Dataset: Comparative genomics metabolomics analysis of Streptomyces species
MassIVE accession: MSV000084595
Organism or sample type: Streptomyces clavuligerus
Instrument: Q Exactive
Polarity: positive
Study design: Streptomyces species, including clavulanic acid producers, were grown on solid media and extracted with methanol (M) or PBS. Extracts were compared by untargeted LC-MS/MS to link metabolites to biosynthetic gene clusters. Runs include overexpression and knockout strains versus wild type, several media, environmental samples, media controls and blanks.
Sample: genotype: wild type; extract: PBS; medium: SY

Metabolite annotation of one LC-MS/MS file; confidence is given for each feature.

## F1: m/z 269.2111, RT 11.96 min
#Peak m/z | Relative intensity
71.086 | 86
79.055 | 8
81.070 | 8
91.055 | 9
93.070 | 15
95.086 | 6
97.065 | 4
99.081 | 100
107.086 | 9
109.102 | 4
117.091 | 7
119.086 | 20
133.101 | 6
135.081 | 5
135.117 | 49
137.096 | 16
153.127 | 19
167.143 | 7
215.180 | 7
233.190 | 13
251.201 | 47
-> Ion formula C16H29O3+; adduct and structure open.
Assigned peaks: 71.086: C5H11+ loss of C11H18O3; 79.055: C6H7+ loss of C10H22O3; 81.070: C6H9+ loss of C10H20O3; 91.055: C7H7+ loss of C9H22O3; 93.070: C7H9+ loss of C9H20O3; 95.086: C7H11+ loss of C9H18O3; 97.065: C6H9O+ loss of C10H20O2; 99.081: C6H11O+ loss of C10H18O2; 107.086: C8H11+ loss of C8H18O3; 109.102: C8H13+ loss of C8H16O3; 117.091: C6H13O2+ loss of C10H16O; 119.086: C9H11+ loss of C7H18O3; 133.101: C10H13+ loss of C6H16O3; 135.081: C9H11O+ loss of C7H18O2; 135.117: C10H15+ loss of C6H14O3; 137.096: C9H13O+ loss of C7H16O2; 153.127: C10H17O+ loss of C6H12O2; 167.143: C11H19O+ loss of C5H10O2; 215.180: C16H23+ loss of 3 H2O; 233.190: C16H25O+ loss of 2 H2O; 251.201: C16H27O2+ loss of H2O

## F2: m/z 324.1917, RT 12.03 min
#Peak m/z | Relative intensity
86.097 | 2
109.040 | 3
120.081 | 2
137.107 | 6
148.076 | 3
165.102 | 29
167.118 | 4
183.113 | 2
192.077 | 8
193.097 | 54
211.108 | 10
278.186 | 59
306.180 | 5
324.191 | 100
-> Ion C16H26N3O4+, likely [M+H]+ of C16H25N3O4; structure open. Class: Carboxylic acids and derivatives.
Assigned peaks: 86.097: C5H12N+; 109.040: C5H5N2O+; 120.081: C8H10N+; 137.107: C8H13N2+ loss of C8H13NO4; 148.076: C9H10NO+ loss of C7H16N2O3; 165.102: C9H13N2O+ loss of C7H13NO3; 167.118: C9H15N2O+ loss of C7H11NO3; 183.113: C9H15N2O2+ loss of C7H11NO2; 192.077: C9H10N3O2+ loss of C7H16O2; 193.097: C10H13N2O2+ loss of C6H13NO2; 211.108: C10H15N2O3+ loss of C6H11NO; 278.186: C15H24N3O2+ loss of CH2O2; 324.191: C16H26N3O4+ precursor

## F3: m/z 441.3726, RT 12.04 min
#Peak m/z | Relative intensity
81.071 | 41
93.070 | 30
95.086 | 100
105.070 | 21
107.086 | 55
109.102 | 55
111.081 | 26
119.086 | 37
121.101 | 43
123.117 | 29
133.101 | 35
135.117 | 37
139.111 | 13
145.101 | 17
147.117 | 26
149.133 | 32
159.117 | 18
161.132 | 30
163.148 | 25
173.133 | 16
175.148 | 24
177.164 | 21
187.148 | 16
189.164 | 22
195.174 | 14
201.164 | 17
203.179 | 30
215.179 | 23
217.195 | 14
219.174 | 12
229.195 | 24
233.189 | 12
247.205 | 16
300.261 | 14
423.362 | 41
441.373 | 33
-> Ion formula C30H49O2+; adduct and structure open.
Assigned peaks: 81.071: C6H9+; 93.070: C7H9+; 95.086: C7H11+; 105.070: C8H9+; 107.086: C8H11+; 109.102: C8H13+; 111.081: C7H11O+; 119.086: C9H11+; 121.101: C9H13+; 123.117: C9H15+; 133.101: C10H13+; 135.117: C10H15+; 139.111: C9H15O+; 145.101: C11H13+; 147.117: C11H15+; 149.133: C11H17+; 159.117: C12H15+; 161.132: C12H17+; 163.148: C12H19+; 173.133: C13H17+; 175.148: C13H19+; 177.164: C13H21+; 187.148: C14H19+; 189.164: C14H21+; 195.174: C13H23O+; 201.164: C15H21+; 203.179: C15H23+; 215.179: C16H23+; 217.195: C16H25+; 219.174: C15H23O+; 229.195: C17H25+; 247.205: C17H27O+ loss of C13H22O; 423.362: C30H47O+ loss of H2O; 441.373: C30H49O2+ precursor

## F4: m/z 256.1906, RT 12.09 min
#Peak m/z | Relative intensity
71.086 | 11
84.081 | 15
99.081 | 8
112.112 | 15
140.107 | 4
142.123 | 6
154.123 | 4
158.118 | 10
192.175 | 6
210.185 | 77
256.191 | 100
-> Ion C14H26NO3+, likely [M+H]+ of C14H25NO3; structure open. Class: Carboxylic acids and derivatives.
Assigned peaks: 71.086: C5H11+ loss of C9H15NO3; 84.081: C5H10N+ loss of C9H16O3; 99.081: C6H11O+ loss of C8H15NO2; 112.112: C7H14N+ loss of C7H12O3; 140.107: C8H14NO+ loss of C6H12O2; 142.123: C8H16NO+ loss of C6H10O2; 154.123: C9H16NO+ loss of C5H10O2; 158.118: C8H16NO2+ loss of C6H10O; 192.175: C13H22N+ loss of CH2O2 + H2O; 210.185: C13H24NO+ loss of CH2O2; 256.191: C14H26NO3+ precursor

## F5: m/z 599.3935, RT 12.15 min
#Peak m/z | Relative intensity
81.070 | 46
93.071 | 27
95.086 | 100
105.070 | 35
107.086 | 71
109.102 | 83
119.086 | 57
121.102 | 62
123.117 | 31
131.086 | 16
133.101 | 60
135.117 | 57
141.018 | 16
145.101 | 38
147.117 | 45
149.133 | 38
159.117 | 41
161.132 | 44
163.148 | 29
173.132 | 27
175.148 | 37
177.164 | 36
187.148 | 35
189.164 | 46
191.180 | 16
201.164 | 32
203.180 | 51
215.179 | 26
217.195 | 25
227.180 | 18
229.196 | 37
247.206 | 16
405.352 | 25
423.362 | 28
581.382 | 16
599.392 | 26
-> Ion formula C36H55O7+; adduct and structure open.
Assigned peaks: 81.070: C6H9+; 93.071: C7H9+; 95.086: C7H11+; 105.070: C8H9+; 107.086: C8H11+; 109.102: C8H13+; 119.086: C9H11+; 121.102: C9H13+; 123.117: C9H15+; 131.086: C10H11+; 133.101: C10H13+; 135.117: C10H15+; 141.018: C6H5O4+; 145.101: C11H13+; 147.117: C11H15+; 149.133: C11H17+; 159.117: C12H15+; 161.132: C12H17+; 163.148: C12H19+; 173.132: C13H17+; 175.148: C13H19+; 177.164: C13H21+; 187.148: C14H19+; 189.164: C14H21+; 191.180: C14H23+; 201.164: C15H21+; 203.180: C15H23+; 215.179: C16H23+; 217.195: C16H25+; 227.180: C17H23+; 229.196: C17H25+; 247.206: C17H27O+; 405.352: C30H45+ loss of C6H10O7; 423.362: C30H47O+ loss of C6H8O6; 599.392: C36H55O7+ precursor

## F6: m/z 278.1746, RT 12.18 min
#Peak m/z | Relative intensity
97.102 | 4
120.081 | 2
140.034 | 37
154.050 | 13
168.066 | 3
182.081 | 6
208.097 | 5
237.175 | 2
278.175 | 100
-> Ion C16H24NO3+, likely [M+H]+ of C16H23NO3; structure open.
Assigned peaks: 97.102: C7H13+ loss of C9H11NO3; 120.081: C8H10N+ loss of C8H14O3; 140.034: C6H6NO3+ loss of C10H18; 154.050: C7H8NO3+ loss of C9H16; 168.066: C8H10NO3+ loss of C8H14; 182.081: C9H12NO3+ loss of C7H12; 208.097: C11H14NO3+ loss of C5H10; 278.175: C16H24NO3+ precursor
Ranked candidates for C16H23NO3 [M+H]+: Cordypyridone B, C=CC1(C)CC(C)CC(C)C1c1c(O)ccn(O)c1=O, p=0.17; CC1CC(C)C2c3c(ccn(O)c3=O)OC(C)C2(C)C1, p=0.16; C=CCC1CC(C)CC(C)C1c1c(O)ccn(O)c1=O, p=0.12; Hypocrellutin A, CC1CC(C)C2c3c(ccn(O)c3=O)OC(C)(C1)C2C, p=0.10; something else, p=0.45

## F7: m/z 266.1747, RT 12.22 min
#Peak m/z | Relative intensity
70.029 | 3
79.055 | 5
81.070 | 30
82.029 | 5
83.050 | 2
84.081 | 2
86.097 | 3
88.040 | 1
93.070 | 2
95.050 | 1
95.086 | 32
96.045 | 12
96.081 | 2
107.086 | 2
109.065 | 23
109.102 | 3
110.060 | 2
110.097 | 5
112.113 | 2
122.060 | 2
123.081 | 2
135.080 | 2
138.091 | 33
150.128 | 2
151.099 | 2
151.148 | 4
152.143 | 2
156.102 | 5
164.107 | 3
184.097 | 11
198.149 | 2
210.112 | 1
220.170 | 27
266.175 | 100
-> Ion formula C15H24NO3+; adduct and structure open.
Assigned peaks: 70.029: C3H4NO+ loss of C12H20O2; 79.055: C6H7+ loss of C9H17NO3; 81.070: C6H9+ loss of C9H15NO3; 82.029: C4H4NO+ loss of C11H20O2; 83.050: C5H7O+ loss of C10H17NO2; 84.081: C5H10N+ loss of C10H14O3; 86.097: C5H12N+ loss of C10H12O3; 88.040: C3H6NO2+ loss of C12H18O; 93.070: C7H9+ loss of C8H15NO3; 95.050: C6H7O+ loss of C9H17NO2; 95.086: C7H11+ loss of C8H13NO3; 96.045: C5H6NO+ loss of C10H18O2; 96.081: C6H10N+ loss of C9H14O3; 107.086: C8H11+ loss of C7H13NO3; 109.065: C7H9O+ loss of C8H15NO2; 109.102: C8H13+ loss of C7H11NO3; 110.060: C6H8NO+ loss of C9H16O2; 110.097: C7H12N+ loss of C8H12O3; 112.113: C7H14N+ loss of C8H10O3; 122.060: C7H8NO+ loss of C8H16O2; 123.081: C8H11O+ loss of C7H13NO2; 135.080: C9H11O+ loss of C6H13NO2; 138.091: C8H12NO+ loss of C7H12O2; 150.128: C10H16N+ loss of C5H8O3; 151.148: C11H19+ loss of C4H5NO3; 152.143: C10H18N+ loss of C5H6O3; 156.102: C8H14NO2+ loss of C7H10O; 164.107: C10H14NO+ loss of C5H10O2; 184.097: C9H14NO3+ loss of C6H10; 198.149: C11H20NO2+ loss of C4H4O; 210.112: C11H16NO3+ loss of C4H8; 220.170: C14H22NO+ loss of CH2O2; 266.175: C15H24NO3+ precursor

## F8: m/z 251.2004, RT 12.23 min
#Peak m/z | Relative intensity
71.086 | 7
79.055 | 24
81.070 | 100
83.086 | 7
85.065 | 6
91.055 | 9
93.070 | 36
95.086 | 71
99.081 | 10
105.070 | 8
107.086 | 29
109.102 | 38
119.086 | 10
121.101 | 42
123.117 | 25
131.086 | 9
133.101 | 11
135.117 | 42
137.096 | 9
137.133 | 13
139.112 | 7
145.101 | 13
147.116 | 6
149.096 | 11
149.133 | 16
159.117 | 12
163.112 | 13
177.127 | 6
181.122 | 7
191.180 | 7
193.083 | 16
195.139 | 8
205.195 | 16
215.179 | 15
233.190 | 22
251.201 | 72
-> Ion formula C16H27O2+; adduct and structure open.
Assigned peaks: 71.086: C5H11+ loss of C11H16O2; 79.055: C6H7+ loss of C10H20O2; 81.070: C6H9+ loss of C10H18O2; 83.086: C6H11+ loss of C10H16O2; 85.065: C5H9O+ loss of C11H18O; 91.055: C7H7+ loss of C9H20O2; 93.070: C7H9+ loss of C9H18O2; 95.086: C7H11+ loss of C9H16O2; 99.081: C6H11O+ loss of C10H16O; 105.070: C8H9+ loss of C8H18O2; 107.086: C8H11+ loss of C8H16O2; 109.102: C8H13+ loss of C8H14O2; 119.086: C9H11+ loss of C7H16O2; 121.101: C9H13+ loss of C7H14O2; 123.117: C9H15+ loss of C7H12O2; 131.086: C10H11+ loss of C6H16O2; 133.101: C10H13+ loss of C6H14O2; 135.117: C10H15+ loss of C6H12O2; 137.096: C9H13O+ loss of C7H14O; 137.133: C10H17+ loss of C6H10O2; 139.112: C9H15O+ loss of C7H12O; 147.116: C11H15+ loss of C5H12O2; 149.096: C10H13O+ loss of C6H14O; 149.133: C11H17+ loss of C5H10O2; 163.112: C11H15O+ loss of C5H12O; 177.127: C12H17O+ loss of C4H10O; 181.122: C11H17O2+ loss of C5H10; 191.180: C14H23+ loss of C2H4O2; 195.139: C12H19O2+ loss of C4H8; 205.195: C15H25+ loss of CH2O2; 215.179: C16H23+ loss of 2 H2O; 233.190: C16H25O+ loss of H2O; 251.201: C16H27O2+ precursor

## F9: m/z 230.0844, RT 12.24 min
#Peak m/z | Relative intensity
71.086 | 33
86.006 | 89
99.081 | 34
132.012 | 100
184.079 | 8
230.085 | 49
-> Ion formula C10H16NO3S+; adduct and structure open. Class: Carboxylic acids and derivatives.
Assigned peaks: 71.086: C5H11+ loss of C5H5NO3S; 86.006: C3H4NS+ loss of C7H12O3; 99.081: C6H11O+ loss of C4H5NO2S; 132.012: C4H6NO2S+ loss of C6H10O; 184.079: C9H14NOS+ loss of CH2O2; 230.085: C10H16NO3S+ precursor

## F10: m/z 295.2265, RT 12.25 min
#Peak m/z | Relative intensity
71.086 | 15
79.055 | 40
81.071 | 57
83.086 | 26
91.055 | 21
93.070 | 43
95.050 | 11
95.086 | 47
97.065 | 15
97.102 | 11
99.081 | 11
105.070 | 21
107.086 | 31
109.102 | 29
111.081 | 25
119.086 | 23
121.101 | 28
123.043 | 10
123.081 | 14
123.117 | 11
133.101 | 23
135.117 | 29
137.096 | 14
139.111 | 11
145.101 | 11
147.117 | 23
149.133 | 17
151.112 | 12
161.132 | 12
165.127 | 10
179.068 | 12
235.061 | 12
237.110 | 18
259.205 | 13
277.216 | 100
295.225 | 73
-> Level 3: C18H30O3 | [M+H]+ | FA 18:3;O or isomer.
Assigned peaks: 71.086: C5H11+; 79.055: C6H7+; 81.071: C6H9+; 83.086: C6H11+; 91.055: C7H7+; 93.070: C7H9+; 95.050: C6H7O+; 95.086: C7H11+; 97.065: C6H9O+ loss of C12H22O2; 97.102: C7H13+ loss of C11H18O3; 99.081: C6H11O+ loss of C12H20O2; 105.070: C8H9+ loss of C10H22O3; 107.086: C8H11+ loss of C10H20O3; 109.102: C8H13+ loss of C10H18O3; 111.081: C7H11O+ loss of C11H20O2; 119.086: C9H11+ loss of C9H20O3; 121.101: C9H13+ loss of C9H18O3; 123.081: C8H11O+ loss of C10H20O2; 123.117: C9H15+ loss of C9H16O3; 133.101: C10H13+ loss of C8H18O3; 135.117: C10H15+ loss of C8H16O3; 137.096: C9H13O+ loss of C9H18O2; 147.117: C11H15+ loss of C7H16O3; 149.133: C11H17+ loss of C7H14O3; 151.112: C10H15O+ loss of C8H16O2; 161.132: C12H17+ loss of C6H14O3; 165.127: C11H17O+ loss of C7H14O2; 277.216: C18H29O2+ loss of H2O; 295.225: C18H31O3+ precursor

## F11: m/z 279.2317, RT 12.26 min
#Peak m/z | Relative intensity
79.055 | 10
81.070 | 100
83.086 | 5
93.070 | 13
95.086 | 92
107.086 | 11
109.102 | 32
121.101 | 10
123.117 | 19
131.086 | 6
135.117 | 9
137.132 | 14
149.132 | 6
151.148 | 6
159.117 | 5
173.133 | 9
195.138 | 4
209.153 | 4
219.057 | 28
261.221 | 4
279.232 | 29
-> [M+H]+ of FA 18:3, C18H30O2; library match, given at the level the spectrum supports.
Assigned peaks: 79.055: C6H7+; 81.070: C6H9+ loss of C12H22O2; 83.086: C6H11+ loss of C12H20O2; 93.070: C7H9+ loss of C11H22O2; 95.086: C7H11+ loss of C11H20O2; 107.086: C8H11+ loss of C10H20O2; 109.102: C8H13+ loss of C10H18O2; 121.101: C9H13+ loss of C9H18O2; 123.117: C9H15+ loss of C9H16O2; 131.086: C10H11+ loss of C8H20O2; 135.117: C10H15+ loss of C8H16O2; 137.132: C10H17+ loss of C8H14O2; 149.132: C11H17+ loss of C7H14O2; 151.148: C11H19+ loss of C7H12O2; 195.138: C12H19O2+ loss of C6H12; 209.153: C13H21O2+ loss of C5H10; 261.221: C18H29O+ loss of H2O; 279.232: C18H31O2+ precursor

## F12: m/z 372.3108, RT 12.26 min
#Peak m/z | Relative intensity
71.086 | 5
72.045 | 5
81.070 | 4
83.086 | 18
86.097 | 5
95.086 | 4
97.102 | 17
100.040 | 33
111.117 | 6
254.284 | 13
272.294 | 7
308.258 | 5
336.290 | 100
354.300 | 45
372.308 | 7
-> Ion formula C21H42NO4+; adduct and structure open. Class: Fatty Acyls.
Assigned peaks: 71.086: C5H11+; 72.045: C3H6NO+; 81.070: C6H9+; 83.086: C6H11+; 86.097: C5H12N+; 95.086: C7H11+; 97.102: C7H13+; 100.040: C4H6NO2+; 111.117: C8H15+; 254.284: C17H36N+ loss of C4H6O4; 272.294: C17H38NO+ loss of C4H4O3; 336.290: C21H38NO2+ loss of 2 H2O; 354.300: C21H40NO3+ loss of H2O; 372.308: C21H42NO4+ precursor

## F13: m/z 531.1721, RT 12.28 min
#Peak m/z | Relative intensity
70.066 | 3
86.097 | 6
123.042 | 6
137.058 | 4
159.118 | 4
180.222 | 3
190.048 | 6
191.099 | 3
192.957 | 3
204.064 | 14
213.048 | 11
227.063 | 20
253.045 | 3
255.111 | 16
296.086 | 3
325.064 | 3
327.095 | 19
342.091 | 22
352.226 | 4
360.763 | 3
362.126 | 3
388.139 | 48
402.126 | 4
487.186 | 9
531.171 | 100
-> No confident match or formula.

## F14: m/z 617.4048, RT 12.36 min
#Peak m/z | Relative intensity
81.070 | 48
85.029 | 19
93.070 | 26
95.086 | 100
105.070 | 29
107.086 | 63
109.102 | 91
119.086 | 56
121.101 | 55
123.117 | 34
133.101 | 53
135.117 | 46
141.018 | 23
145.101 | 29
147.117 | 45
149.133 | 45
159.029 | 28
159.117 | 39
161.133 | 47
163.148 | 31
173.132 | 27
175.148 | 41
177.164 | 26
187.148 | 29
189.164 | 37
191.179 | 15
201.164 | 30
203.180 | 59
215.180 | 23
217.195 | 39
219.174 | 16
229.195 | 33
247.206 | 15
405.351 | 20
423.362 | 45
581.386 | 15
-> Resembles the [M+H]+ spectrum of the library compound (CC(=O)OCC1(C)C(OC(C)=O)CCC2(C)CC3CCC4C(=CC(=O)C5C(C)(C)C(OC(C)=O)CCC45C)CC3(C)CC21, m/z 599.3942); the precursor differs by +H2O. Ion formula C36H57O8+. Reads as water added: a hydrated form, or a less dehydrated ion of the same compound.
Assigned peaks: 81.070: C6H9+; 85.029: C4H5O2+; 93.070: C7H9+; 95.086: C7H11+; 105.070: C8H9+; 107.086: C8H11+; 109.102: C8H13+; 119.086: C9H11+; 121.101: C9H13+; 123.117: C9H15+; 133.101: C10H13+; 135.117: C10H15+; 141.018: C6H5O4+; 145.101: C11H13+; 147.117: C11H15+; 149.133: C11H17+; 159.029: C6H7O5+; 159.117: C12H15+; 161.133: C12H17+; 163.148: C12H19+; 173.132: C13H17+; 175.148: C13H19+; 177.164: C13H21+; 187.148: C14H19+; 189.164: C14H21+; 201.164: C15H21+; 203.180: C15H23+; 215.180: C16H23+; 217.195: C16H25+; 219.174: C15H23O+; 229.195: C17H25+; 247.206: C17H27O+; 405.351: C30H45+; 423.362: C30H47O+ loss of C6H10O7; 581.386: C36H53O6+ loss of 2 H2O

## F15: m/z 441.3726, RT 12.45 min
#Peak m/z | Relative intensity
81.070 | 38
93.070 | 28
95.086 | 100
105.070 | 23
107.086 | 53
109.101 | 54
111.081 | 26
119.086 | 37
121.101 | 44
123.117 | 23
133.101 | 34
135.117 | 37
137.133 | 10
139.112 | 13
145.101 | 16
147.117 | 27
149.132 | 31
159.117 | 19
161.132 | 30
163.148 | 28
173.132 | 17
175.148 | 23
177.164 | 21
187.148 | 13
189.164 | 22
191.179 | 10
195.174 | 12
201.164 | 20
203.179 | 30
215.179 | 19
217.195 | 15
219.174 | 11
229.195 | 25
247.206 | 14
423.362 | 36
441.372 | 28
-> Ion formula C30H49O2+; adduct and structure open.
Assigned peaks: 81.070: C6H9+; 93.070: C7H9+; 95.086: C7H11+; 105.070: C8H9+; 107.086: C8H11+; 109.101: C8H13+; 111.081: C7H11O+; 119.086: C9H11+; 121.101: C9H13+; 123.117: C9H15+; 133.101: C10H13+; 135.117: C10H15+; 137.133: C10H17+; 139.112: C9H15O+; 145.101: C11H13+; 147.117: C11H15+; 149.132: C11H17+; 159.117: C12H15+; 161.132: C12H17+; 163.148: C12H19+; 173.132: C13H17+; 175.148: C13H19+; 177.164: C13H21+; 187.148: C14H19+; 189.164: C14H21+; 191.179: C14H23+; 195.174: C13H23O+; 201.164: C15H21+; 203.179: C15H23+; 215.179: C16H23+; 217.195: C16H25+; 219.174: C15H23O+; 229.195: C17H25+; 247.206: C17H27O+ loss of C13H22O; 423.362: C30H47O+ loss of H2O; 441.372: C30H49O2+ precursor

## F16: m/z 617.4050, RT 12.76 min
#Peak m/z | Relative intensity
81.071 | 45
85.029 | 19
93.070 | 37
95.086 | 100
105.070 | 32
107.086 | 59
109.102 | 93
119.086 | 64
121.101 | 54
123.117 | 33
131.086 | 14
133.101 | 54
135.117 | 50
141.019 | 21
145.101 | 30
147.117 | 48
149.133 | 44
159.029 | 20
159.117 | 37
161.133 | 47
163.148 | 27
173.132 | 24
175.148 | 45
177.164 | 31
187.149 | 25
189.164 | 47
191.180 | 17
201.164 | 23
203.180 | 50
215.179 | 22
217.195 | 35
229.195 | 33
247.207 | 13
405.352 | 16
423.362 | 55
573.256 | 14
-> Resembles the [M+H]+ spectrum of a known compound (CC(=O)OCC1(C)C(OC(C)=O)CCC2(C)CC3CCC4=C(CC(=O)C5C4(C)CCC(OC(C)=O)C5(C)C)CC3(C)CC21, m/z 599.3942); the precursor differs by +H2O. That gives C36H57O8+. Probably water added: a hydrated form, or a less dehydrated ion of the same compound; the site is not known.
Assigned peaks: 81.071: C6H9+; 85.029: C4H5O2+; 93.070: C7H9+; 95.086: C7H11+; 105.070: C8H9+; 107.086: C8H11+; 109.102: C8H13+; 119.086: C9H11+; 121.101: C9H13+; 123.117: C9H15+; 131.086: C10H11+; 133.101: C10H13+; 135.117: C10H15+; 141.019: C6H5O4+; 145.101: C11H13+; 147.117: C11H15+; 149.133: C11H17+; 159.029: C6H7O5+; 159.117: C12H15+; 161.133: C12H17+; 163.148: C12H19+; 173.132: C13H17+; 175.148: C13H19+; 177.164: C13H21+; 187.149: C14H19+; 189.164: C14H21+; 191.180: C14H23+; 201.164: C15H21+; 203.180: C15H23+; 215.179: C16H23+; 217.195: C16H25+; 229.195: C17H25+; 247.207: C17H27O+; 405.352: C30H45+; 423.362: C30H47O+ loss of C6H10O7

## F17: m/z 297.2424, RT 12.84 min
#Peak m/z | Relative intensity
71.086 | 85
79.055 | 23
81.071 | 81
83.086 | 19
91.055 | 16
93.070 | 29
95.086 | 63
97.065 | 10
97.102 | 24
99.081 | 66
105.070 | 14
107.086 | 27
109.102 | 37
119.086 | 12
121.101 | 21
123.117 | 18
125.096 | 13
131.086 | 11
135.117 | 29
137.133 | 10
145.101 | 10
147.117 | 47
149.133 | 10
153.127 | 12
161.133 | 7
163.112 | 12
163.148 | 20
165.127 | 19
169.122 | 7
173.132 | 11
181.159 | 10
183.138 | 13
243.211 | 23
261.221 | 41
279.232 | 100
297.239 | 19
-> Ion formula C18H33O3+; adduct and structure open.
Assigned peaks: 71.086: C5H11+; 79.055: C6H7+; 81.071: C6H9+; 83.086: C6H11+; 91.055: C7H7+; 93.070: C7H9+; 95.086: C7H11+; 97.065: C6H9O+; 97.102: C7H13+; 99.081: C6H11O+ loss of C12H22O2; 105.070: C8H9+ loss of C10H24O3; 107.086: C8H11+ loss of C10H22O3; 109.102: C8H13+ loss of C10H20O3; 119.086: C9H11+ loss of C9H22O3; 121.101: C9H13+ loss of C9H20O3; 123.117: C9H15+ loss of C9H18O3; 125.096: C8H13O+ loss of C10H20O2; 131.086: C10H11+ loss of C8H22O3; 135.117: C10H15+ loss of C8H18O3; 137.133: C10H17+ loss of C8H16O3; 145.101: C11H13+ loss of C7H20O3; 147.117: C11H15+ loss of C7H18O3; 149.133: C11H17+ loss of C7H16O3; 153.127: C10H17O+ loss of C8H16O2; 161.133: C12H17+ loss of C6H16O3; 163.112: C11H15O+ loss of C7H18O2; 163.148: C12H19+ loss of C6H14O3; 165.127: C11H17O+ loss of C7H16O2; 169.122: C10H17O2+ loss of C8H16O; 181.159: C12H21O+ loss of C6H12O2; 183.138: C11H19O2+ loss of C7H14O; 243.211: C18H27+ loss of 3 H2O; 261.221: C18H29O+ loss of 2 H2O; 279.232: C18H31O2+ loss of H2O

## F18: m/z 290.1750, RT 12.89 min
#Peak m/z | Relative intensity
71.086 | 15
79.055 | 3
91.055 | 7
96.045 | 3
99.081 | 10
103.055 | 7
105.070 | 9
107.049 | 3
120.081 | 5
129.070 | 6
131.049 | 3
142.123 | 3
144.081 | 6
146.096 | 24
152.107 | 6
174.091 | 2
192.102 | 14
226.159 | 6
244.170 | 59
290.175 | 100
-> Ion formula C17H24NO3+; adduct and structure open.
Assigned peaks: 71.086: C5H11+; 79.055: C6H7+; 91.055: C7H7+ loss of C10H17NO3; 96.045: C5H6NO+ loss of C12H18O2; 99.081: C6H11O+ loss of C11H13NO2; 103.055: C8H7+ loss of C9H17NO3; 105.070: C8H9+ loss of C9H15NO3; 107.049: C7H7O+ loss of C10H17NO2; 120.081: C8H10N+ loss of C9H14O3; 129.070: C10H9+ loss of C7H15NO3; 131.049: C9H7O+ loss of C8H17NO2; 142.123: C8H16NO+ loss of C9H8O2; 144.081: C10H10N+ loss of C7H14O3; 146.096: C10H12N+ loss of C7H12O3; 152.107: C9H14NO+ loss of C8H10O2; 174.091: C11H12NO+ loss of C6H12O2; 192.102: C11H14NO2+ loss of C6H10O; 226.159: C16H20N+ loss of CH2O2 + H2O; 244.170: C16H22NO+ loss of CH2O2; 290.175: C17H24NO3+ precursor
